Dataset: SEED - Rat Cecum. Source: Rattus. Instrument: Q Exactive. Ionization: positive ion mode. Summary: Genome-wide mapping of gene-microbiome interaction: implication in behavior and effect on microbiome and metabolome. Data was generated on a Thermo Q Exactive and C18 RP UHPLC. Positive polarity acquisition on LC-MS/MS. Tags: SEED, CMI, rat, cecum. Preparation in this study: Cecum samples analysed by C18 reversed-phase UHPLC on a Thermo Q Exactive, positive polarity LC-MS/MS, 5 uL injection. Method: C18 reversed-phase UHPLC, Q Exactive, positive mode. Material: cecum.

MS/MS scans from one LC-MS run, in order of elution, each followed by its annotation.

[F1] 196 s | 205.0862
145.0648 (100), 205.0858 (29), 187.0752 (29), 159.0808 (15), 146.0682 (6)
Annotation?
The ion is C12H13O3+.
Peaks: 145.0648 C10H9O+ loss of C2H4O2; 159.0808 C11H11O+ loss of CH2O2; 187.0752 C12H11O2+ loss of H2O; 205.0858 C12H13O3+ (precursor)

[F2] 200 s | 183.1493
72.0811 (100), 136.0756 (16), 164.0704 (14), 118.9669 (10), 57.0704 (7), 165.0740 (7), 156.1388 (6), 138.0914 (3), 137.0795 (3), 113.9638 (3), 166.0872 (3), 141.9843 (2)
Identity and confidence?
The ion is C10H19N2O+.
Peaks: 57.0704 C4H9+ loss of C6H10N2O; 72.0811 C4H10N+ loss of C6H9NO; 156.1388 C9H18NO+ loss of HCN

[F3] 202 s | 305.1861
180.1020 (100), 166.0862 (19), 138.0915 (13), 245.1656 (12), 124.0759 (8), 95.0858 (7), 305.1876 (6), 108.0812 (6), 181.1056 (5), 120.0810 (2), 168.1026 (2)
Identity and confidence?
The ion is C17H25N2O3+.
Peaks: 95.0858 C7H11+; 108.0812 C7H10N+ loss of C10H15NO3; 124.0759 C7H10NO+ loss of C10H15NO2; 138.0915 C8H12NO+ loss of C9H13NO2; 166.0862 C9H12NO2+ loss of C8H13NO; 180.1020 C10H14NO2+ loss of C7H11NO; 245.1656 C15H21N2O+ loss of C2H4O2; 305.1876 C17H25N2O3+ (precursor)

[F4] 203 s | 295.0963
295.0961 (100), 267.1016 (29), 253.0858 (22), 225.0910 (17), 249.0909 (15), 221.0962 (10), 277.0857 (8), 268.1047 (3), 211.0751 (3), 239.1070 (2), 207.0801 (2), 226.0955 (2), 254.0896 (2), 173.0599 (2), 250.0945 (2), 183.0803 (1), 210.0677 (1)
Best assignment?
The ion is C18H15O4+.
Peaks: 173.0599 C11H9O2+ loss of C7H6O2; 207.0801 C15H11O+ loss of C3H4O3; 211.0751 C14H11O2+ loss of C4H4O2; 221.0962 C16H13O+ loss of C2H2O3; 225.0910 C15H13O2+ loss of C3H2O2; 239.1070 C16H15O2+ loss of C2O2; 249.0909 C17H13O2+ loss of CH2O2; 253.0858 C16H13O3+ loss of C2H2O; 267.1016 C17H15O3+ loss of CO; 277.0857 C18H13O3+ loss of H2O; 295.0961 C18H15O4+ (precursor)

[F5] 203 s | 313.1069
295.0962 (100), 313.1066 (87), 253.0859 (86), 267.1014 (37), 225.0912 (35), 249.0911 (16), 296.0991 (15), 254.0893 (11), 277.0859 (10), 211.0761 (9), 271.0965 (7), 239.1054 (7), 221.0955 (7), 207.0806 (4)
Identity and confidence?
Ion C18H17O5+, likely [M+H]+ of C18H16O5; structure open.
Peaks: 207.0806 C15H11O+ loss of C3H6O4; 211.0761 C14H11O2+ loss of C4H6O3; 221.0955 C16H13O+ loss of C2H4O4; 225.0912 C15H13O2+ loss of C3H4O3; 249.0911 C17H13O2+ loss of CH2O2 + H2O; 253.0859 C16H13O3+ loss of C2H4O2; 267.1014 C17H15O3+ loss of CH2O2; 271.0965 C16H15O4+ loss of C2H2O; 277.0859 C18H13O3+ loss of 2 H2O; 295.0962 C18H15O4+ loss of H2O; 313.1066 C18H17O5+ (precursor)

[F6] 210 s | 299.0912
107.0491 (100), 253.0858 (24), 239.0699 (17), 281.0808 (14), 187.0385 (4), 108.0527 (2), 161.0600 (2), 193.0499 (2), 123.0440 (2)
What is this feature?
The ion is C17H15O5+.
Peaks: 107.0491 C7H7O+ loss of C10H8O4; 187.0385 C11H7O3+ loss of C6H8O2; 239.0699 C15H11O3+ loss of C2H4O2; 253.0858 C16H13O3+ loss of CH2O2; 281.0808 C17H13O4+ loss of H2O

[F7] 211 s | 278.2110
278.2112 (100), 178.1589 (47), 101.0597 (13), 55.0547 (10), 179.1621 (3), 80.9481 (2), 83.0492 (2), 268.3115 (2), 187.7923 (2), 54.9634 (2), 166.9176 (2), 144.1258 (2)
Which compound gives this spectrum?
The ion is C17H28NO2+.
Peaks: 55.0547 C4H7+; 83.0492 C5H7O+ loss of C12H21NO; 101.0597 C5H9O2+ loss of C12H19N; 178.1589 C12H20N+ loss of C5H8O2; 278.2112 C17H28NO2+ (precursor)

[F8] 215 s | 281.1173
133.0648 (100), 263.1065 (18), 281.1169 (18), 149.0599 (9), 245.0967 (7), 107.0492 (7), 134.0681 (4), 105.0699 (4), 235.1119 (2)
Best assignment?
The ion is C18H17O3+. Likely class: Furanoid lignans.
Chance of each structure for C18H18O4 [M+H-H2O]+: Enterolactone, O=C1OCC(Cc2cccc(O)c2)C1Cc1cccc(O)c1 (0.30); other (0.70)
Peaks: 107.0492 C7H7O+ loss of C11H10O2; 133.0648 C9H9O+ loss of C9H8O2; 149.0599 C9H9O2+ loss of C9H8O; 245.0967 C18H13O+ loss of 2 H2O; 263.1065 C18H15O2+ loss of H2O; 281.1169 C18H17O3+ (precursor)

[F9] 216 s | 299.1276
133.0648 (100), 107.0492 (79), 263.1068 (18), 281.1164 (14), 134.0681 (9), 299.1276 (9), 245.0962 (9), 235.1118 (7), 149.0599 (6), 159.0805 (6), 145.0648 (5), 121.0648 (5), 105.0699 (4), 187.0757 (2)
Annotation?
Neutral formula C18H18O4 ([M+H]+); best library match Enterolactone, SMILES O=C1OCC(Cc2cccc(O)c2)C1Cc1cccc(O)c1. (Furanoid lignans).
Peaks: 105.0699 C8H9+ loss of C10H10O4; 107.0492 C7H7O+ (piece *Cc1cccc(O)c1); 121.0648 C8H9O+ loss of C10H10O3; 133.0648 C9H9O+ loss of C9H10O3; 145.0648 C10H9O+ loss of C8H10O3; 149.0599 C9H9O2+ loss of C9H10O2; 159.0805 C11H11O+ loss of C7H8O3; 187.0757 C12H11O2+ loss of C6H8O2; 235.1118 C17H15O+ loss of CH2O2 + H2O; 245.0962 C18H13O+ loss of 3 H2O; 263.1068 C18H15O2+ loss of 2 H2O; 281.1164 C18H17O3+ loss of H2O; 299.1276 C18H19O4+ (precursor)

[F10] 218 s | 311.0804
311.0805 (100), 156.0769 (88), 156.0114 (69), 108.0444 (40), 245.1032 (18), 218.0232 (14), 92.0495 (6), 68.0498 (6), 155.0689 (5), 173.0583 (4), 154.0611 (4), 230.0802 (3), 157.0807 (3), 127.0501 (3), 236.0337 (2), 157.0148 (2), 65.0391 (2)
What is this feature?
Putatively Sulfadimethoxine (C12H14N4O4S, [M+H]+): COc1cc(NS(=O)(=O)c2ccc(N)cc2)nc(OC)n1 The spectrum does not separate it from Sulfadoxine (COc1ncnc(NS(=O)(=O)c2ccc(N)cc2)c1OC). (Benzene and substituted derivatives).
Peaks: 65.0391 C5H5+; 92.0495 C6H6N+; 108.0444 C6H6NO+; 127.0501 C5H7N2O2+ loss of C7H8N2O2S; 154.0611 C6H8N3O2+ loss of C6H7NO2S; 156.0114 C6H6NO2S+ loss of C6H9N3O2; 156.0769 C6H10N3O2+ loss of C6H5NO2S; 218.0232 C6H8N3O4S+ loss of C6H7N; 245.1032 C12H13N4O2+ loss of H2O2S; 311.0805 C12H15N4O4S+ (precursor)

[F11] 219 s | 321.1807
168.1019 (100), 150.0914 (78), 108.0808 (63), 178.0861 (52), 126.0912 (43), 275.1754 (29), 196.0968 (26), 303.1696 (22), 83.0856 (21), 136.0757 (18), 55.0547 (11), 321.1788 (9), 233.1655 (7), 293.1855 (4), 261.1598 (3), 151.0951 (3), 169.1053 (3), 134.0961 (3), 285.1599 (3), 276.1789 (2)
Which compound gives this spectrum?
Ion C17H25N2O4+, likely [M+H]+ of C17H24N2O4; structure open.
Peaks: 55.0547 C4H7+; 83.0856 C6H11+; 108.0808 C7H10N+; 126.0912 C7H12NO+ loss of C10H13NO3; 136.0757 C8H10NO+ loss of C9H15NO3; 150.0914 C9H12NO+ loss of C8H13NO3; 168.1019 C9H14NO2+ loss of C8H11NO2; 178.0861 C10H12NO2+ loss of C7H13NO2; 196.0968 C10H14NO3+ loss of C7H11NO; 233.1655 C14H21N2O+ loss of C3H4O3; 275.1754 C16H23N2O2+ loss of CH2O2; 303.1696 C17H23N2O3+ loss of H2O; 321.1788 C17H25N2O4+ (precursor)

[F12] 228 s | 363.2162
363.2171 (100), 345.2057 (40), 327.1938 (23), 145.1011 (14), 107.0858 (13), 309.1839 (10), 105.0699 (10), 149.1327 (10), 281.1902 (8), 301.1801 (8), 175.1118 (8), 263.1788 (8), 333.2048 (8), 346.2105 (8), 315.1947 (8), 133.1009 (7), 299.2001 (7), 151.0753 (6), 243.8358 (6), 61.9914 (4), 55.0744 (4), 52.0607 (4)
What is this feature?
Ion C21H31O5+, likely [M+H]+ of C21H30O5; structure open.
Chance of each structure for C21H30O5 [M+H]+: 17,21-dihydroxy-5beta-pregnane-3,11,20-trione, CC12CCC(=O)CC1CCC1C2C(=O)CC2(C)C1CCC2(O)C(=O)CO (0.20); CC12CCC(O)CC1CCC1C2C2CC3(C(=O)O2)C(C(=O)CO)CCC13 (0.07); CC12CCC(O)CC1=CCC1C2CCC2(C)C3C4COC3OC(O)C12O4 (0.04); CC12CCC(O)CC1CCC1C2C(=O)CC2(C)C(C(=O)CO)CC(=O)C12 (in silico) (0.03); other (0.66)
Peaks: 105.0699 C8H9+; 107.0858 C8H11+; 133.1009 C10H13+; 145.1011 C11H13+; 149.1327 C11H17+; 151.0753 C9H11O2+; 175.1118 C12H15O+ loss of C9H16O4; 263.1788 C20H23+ loss of CH8O5; 281.1902 C20H25O+ loss of CH6O4; 299.2001 C20H27O2+ loss of CH2O2 + H2O; 301.1801 C19H25O3+ loss of C2H6O2; 309.1839 C21H25O2+ loss of 3 H2O; 315.1947 C20H27O3+ loss of CH4O2; 333.2048 C20H29O4+ loss of CH2O; 345.2057 C21H29O4+ loss of H2O; 363.2171 C21H31O5+ (precursor)

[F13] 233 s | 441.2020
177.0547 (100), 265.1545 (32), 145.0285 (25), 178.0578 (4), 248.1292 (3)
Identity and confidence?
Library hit: Diferuloyl putrescine; C24H28N2O6; [M+H]+; C(CCCNC(=O)C=Cc1ccc(O)c(OC)c1)NC(=O)C=Cc1ccc(O)c(OC)c1. Compound class: Benzenoids > Phenols.
Peaks: 145.0285 C9H5O2+; 177.0547 C10H9O3+ feruloyl acylium; 248.1292 C14H18NO3+ (piece *CCCCNC(=O)C=Cc1ccc(O)c(OC)c1); 265.1545 C14H21N2O3+ (piece *NCCCCNC(=O)C=Cc1ccc(O)c(OC)c1)

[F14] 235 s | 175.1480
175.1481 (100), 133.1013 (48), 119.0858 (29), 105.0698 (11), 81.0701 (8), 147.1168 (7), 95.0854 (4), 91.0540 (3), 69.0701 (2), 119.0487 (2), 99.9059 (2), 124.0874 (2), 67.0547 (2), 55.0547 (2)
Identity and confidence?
The ion is C13H19+.
Chance of each structure for C13H20O [M+H-H2O]+: 2,5,5-trimethyl-1,3,6,7-tetrahydronaphthalen-2-ol, CC1(O)CC=C2C(=CCCC2(C)C)C1 (0.12); CC1=CC2=CC(O)CC(C)(C)C2CC1 (in silico) (0.03); other (0.85)
Peaks: 69.0701 C5H9+ loss of C8H10; 81.0701 C6H9+ loss of C7H10; 91.0540 C7H7+ loss of C6H12; 95.0854 C7H11+ loss of C6H8; 105.0698 C8H9+ loss of C5H10; 119.0858 C9H11+ loss of C4H8; 133.1013 C10H13+ loss of C3H6; 147.1168 C11H15+ loss of C2H4; 175.1481 C13H19+ (precursor)

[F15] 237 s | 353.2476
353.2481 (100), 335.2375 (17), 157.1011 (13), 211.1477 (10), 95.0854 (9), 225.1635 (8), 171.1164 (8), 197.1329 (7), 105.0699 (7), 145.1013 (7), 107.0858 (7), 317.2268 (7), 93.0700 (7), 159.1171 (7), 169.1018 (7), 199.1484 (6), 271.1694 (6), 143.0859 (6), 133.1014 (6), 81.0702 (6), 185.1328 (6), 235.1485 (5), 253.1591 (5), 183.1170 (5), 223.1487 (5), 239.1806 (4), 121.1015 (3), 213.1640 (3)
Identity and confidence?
The ion is C24H33O2+. Likely class: Steroids and steroid derivatives.
Peaks: 81.0702 C6H9+; 93.0700 C7H9+; 95.0854 C7H11+; 105.0699 C8H9+; 107.0858 C8H11+; 121.1015 C9H13+; 133.1014 C10H13+; 143.0859 C11H11+; 145.1013 C11H13+; 157.1011 C12H13+ loss of C12H20O2; 159.1171 C12H15+ loss of C12H18O2; 169.1018 C13H13+ loss of C11H20O2; 171.1164 C13H15+ loss of C11H18O2; 183.1170 C14H15+ loss of C10H18O2; 185.1328 C14H17+ loss of C10H16O2; 197.1329 C15H17+ loss of C9H16O2; 199.1484 C15H19+ loss of C9H14O2; 211.1477 C16H19+ loss of C8H14O2; 213.1640 C16H21+ loss of C8H12O2; 223.1487 C17H19+ loss of C7H14O2; 225.1635 C17H21+ loss of C7H12O2; 235.1485 C18H19+ loss of C6H14O2; 253.1591 C18H21O+ loss of C6H12O; 271.1694 C18H23O2+ loss of C6H10; 317.2268 C24H29+ loss of 2 H2O; 335.2375 C24H31O+ loss of H2O; 353.2481 C24H33O2+ (precursor)

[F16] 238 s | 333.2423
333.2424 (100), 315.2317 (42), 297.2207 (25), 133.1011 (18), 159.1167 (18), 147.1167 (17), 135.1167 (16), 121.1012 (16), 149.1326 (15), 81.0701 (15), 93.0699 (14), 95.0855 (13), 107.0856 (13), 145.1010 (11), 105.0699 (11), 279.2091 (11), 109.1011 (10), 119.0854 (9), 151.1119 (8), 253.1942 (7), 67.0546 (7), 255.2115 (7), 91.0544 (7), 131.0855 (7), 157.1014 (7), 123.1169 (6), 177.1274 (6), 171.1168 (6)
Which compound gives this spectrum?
The ion is C21H33O3+. Likely class: Steroids and steroid derivatives.
Peaks: 67.0546 C5H7+; 81.0701 C6H9+; 91.0544 C7H7+; 93.0699 C7H9+; 95.0855 C7H11+; 105.0699 C8H9+; 107.0856 C8H11+; 109.1011 C8H13+; 119.0854 C9H11+; 121.1012 C9H13+; 123.1169 C9H15+; 131.0855 C10H11+; 133.1011 C10H13+; 135.1167 C10H15+ loss of C11H18O3; 145.1010 C11H13+ loss of C10H20O3; 147.1167 C11H15+ loss of C10H18O3; 149.1326 C11H17+ loss of C10H16O3; 151.1119 C10H15O+ loss of C11H18O2; 157.1014 C12H13+ loss of C9H20O3; 159.1167 C12H15+ loss of C9H18O3; 171.1168 C13H15+ loss of C8H18O3; 177.1274 C12H17O+ loss of C9H16O2; 253.1942 C19H25+ loss of C2H8O3; 255.2115 C19H27+ loss of C2H6O3; 297.2207 C21H29O+ loss of 2 H2O; 315.2317 C21H31O2+ loss of H2O; 333.2424 C21H33O3+ (precursor)

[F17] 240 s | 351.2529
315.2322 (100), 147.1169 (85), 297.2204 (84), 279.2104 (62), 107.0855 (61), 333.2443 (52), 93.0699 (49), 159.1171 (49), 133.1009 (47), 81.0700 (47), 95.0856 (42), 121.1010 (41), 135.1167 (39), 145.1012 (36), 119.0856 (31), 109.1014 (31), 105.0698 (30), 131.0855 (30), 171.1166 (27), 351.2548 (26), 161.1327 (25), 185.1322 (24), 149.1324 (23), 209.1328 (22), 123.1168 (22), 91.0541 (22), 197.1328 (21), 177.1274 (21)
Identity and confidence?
Ion C21H35O4+, likely [M+H]+ of C21H34O4; structure open. Likely class: Steroids and steroid derivatives.
Chance of each structure for C21H34O4 [M+H]+: 3alpha,20alpha,21-Trihydroxy-5beta-pregnane-11-one, CC12CC(=O)C3C(CCC4CC(O)CCC43C)C1CCC2C(O)CO (0.30); Pregnanetriolone, CC(O)C1(O)CCC2C3CCC4CC(O)CCC4(C)C3C(=O)CC21C (0.07); other (0.63)
Peaks: 81.0700 C6H9+; 91.0541 C7H7+; 93.0699 C7H9+; 95.0856 C7H11+; 105.0698 C8H9+; 107.0855 C8H11+; 109.1014 C8H13+; 119.0856 C9H11+; 121.1010 C9H13+; 123.1168 C9H15+; 131.0855 C10H11+; 133.1009 C10H13+; 135.1167 C10H15+; 145.1012 C11H13+; 147.1169 C11H15+; 149.1324 C11H17+; 159.1171 C12H15+ loss of C9H20O4; 161.1327 C12H17+ loss of C9H18O4; 171.1166 C13H15+ loss of C8H20O4; 177.1274 C12H17O+ loss of C9H18O3; 185.1322 C14H17+ loss of C7H18O4; 279.2104 C21H27+ loss of H8O4; 297.2204 C21H29O+ loss of 3 H2O; 315.2322 C21H31O2+ loss of 2 H2O; 351.2548 C21H35O4+ (precursor)

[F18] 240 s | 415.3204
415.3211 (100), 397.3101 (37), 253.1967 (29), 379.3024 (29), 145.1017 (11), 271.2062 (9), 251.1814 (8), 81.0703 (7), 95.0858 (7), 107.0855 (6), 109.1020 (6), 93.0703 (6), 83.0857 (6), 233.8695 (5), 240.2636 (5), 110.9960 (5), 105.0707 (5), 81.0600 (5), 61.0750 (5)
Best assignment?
The ion is C27H43O3+. Likely class: Steroids and steroid derivatives.
Chance of each structure for C27H42O3 [M+H]+: CC1CCC2(OC1)OC1CC3C4CC=C5CC(O)CCC5(C)C4CCC3C1(C)C2C (0.09); Pseudodiosgenin, CC1=C(CCC(C)CO)OC2CC3C4CC=C5CC(O)CCC5(C)C4CCC3(C)C12 (0.05); other (0.86)
Peaks: 81.0703 C6H9+; 83.0857 C6H11+; 93.0703 C7H9+; 95.0858 C7H11+; 105.0707 C8H9+; 107.0855 C8H11+; 109.1020 C8H13+; 145.1017 C11H13+; 271.2062 C19H27O+ loss of C8H16O2; 397.3101 C27H41O2+ loss of H2O; 415.3211 C27H43O3+ (precursor)

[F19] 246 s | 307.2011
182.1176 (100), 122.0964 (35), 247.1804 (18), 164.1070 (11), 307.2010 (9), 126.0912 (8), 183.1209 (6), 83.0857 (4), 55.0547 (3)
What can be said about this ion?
Tentative composition C17H27N2O3+.
Peaks: 83.0857 C6H11+; 122.0964 C8H12N+ loss of C9H15NO3; 126.0912 C7H12NO+ loss of C10H15NO2; 164.1070 C10H14NO+ loss of C7H13NO2; 182.1176 C10H16NO2+ loss of C7H11NO; 247.1804 C15H23N2O+ loss of C2H4O2; 307.2010 C17H27N2O3+ (precursor)

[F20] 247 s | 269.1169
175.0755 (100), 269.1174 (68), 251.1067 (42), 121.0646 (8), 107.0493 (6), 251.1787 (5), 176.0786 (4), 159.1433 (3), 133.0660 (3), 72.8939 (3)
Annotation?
The ion is C17H17O3+.
Peaks: 107.0493 C7H7O+ loss of C10H10O2; 121.0646 C8H9O+ loss of C9H8O2; 175.0755 C11H11O2+ loss of C6H6O; 251.1067 C17H15O2+ loss of H2O; 269.1174 C17H17O3+ (precursor)

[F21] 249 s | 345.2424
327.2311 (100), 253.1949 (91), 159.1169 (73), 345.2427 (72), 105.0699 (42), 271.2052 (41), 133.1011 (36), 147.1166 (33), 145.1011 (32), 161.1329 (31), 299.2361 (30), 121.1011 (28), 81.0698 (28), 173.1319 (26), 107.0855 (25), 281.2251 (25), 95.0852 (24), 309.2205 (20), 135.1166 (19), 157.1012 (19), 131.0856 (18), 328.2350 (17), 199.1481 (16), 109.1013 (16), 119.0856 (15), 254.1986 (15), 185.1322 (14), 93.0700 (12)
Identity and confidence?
Level 3: related to the [M+H-H2O]+ ion of a known compound, CC1(C(=O)O)CCCC2(C)C1CCC13CC(CCC21)C1(CO)OC31, with +C2H4 (+28.0313 Da). 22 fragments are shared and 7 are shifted. That gives C22H33O3+. The scaffold is a hypothesis.
Peaks: 81.0698 C6H9+; 93.0700 C7H9+; 95.0852 C7H11+; 105.0699 C8H9+; 107.0855 C8H11+; 109.1013 C8H13+; 119.0856 C9H11+; 121.1011 C9H13+; 131.0856 C10H11+; 133.1011 C10H13+; 135.1166 C10H15+; 145.1011 C11H13+; 147.1166 C11H15+ loss of C11H18O3; 157.1012 C12H13+ loss of C10H20O3; 159.1169 C12H15+ loss of C10H18O3; 161.1329 C12H17+ loss of C10H16O3; 173.1319 C13H17+ loss of C9H16O3; 185.1322 C14H17+ loss of C8H16O3; 199.1481 C15H19+ loss of C7H14O3; 253.1949 C19H25+ loss of C3H8O3; 271.2052 C19H27O+ loss of C3H6O2; 299.2361 C21H31O+ loss of CH2O2; 309.2205 C22H29O+ loss of 2 H2O; 327.2311 C22H31O2+ loss of H2O; 345.2427 C22H33O3+ (precursor)

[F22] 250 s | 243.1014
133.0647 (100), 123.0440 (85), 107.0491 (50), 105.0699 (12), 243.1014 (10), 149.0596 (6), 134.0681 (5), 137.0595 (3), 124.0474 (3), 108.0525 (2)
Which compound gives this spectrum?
C15H14O3, seen as [M+H]+. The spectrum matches Equol, Oc1ccc(C2COc3cc(O)ccc3C2)cc1 (MSI level 2). Class: Phenylpropanoids and polyketides > Isoflavonoids.
Peaks: 105.0699 C8H9+ loss of C7H6O3; 107.0491 C7H7O+ hydroxybenzyl; 123.0440 C7H7O2+ loss of C8H8O; 133.0647 C9H9O+ loss of C6H6O2; 137.0595 C8H9O2+ loss of C7H6O; 149.0596 C9H9O2+ (piece *C1COc2cc(O)ccc2C1); 243.1014 C15H15O3+ (precursor)
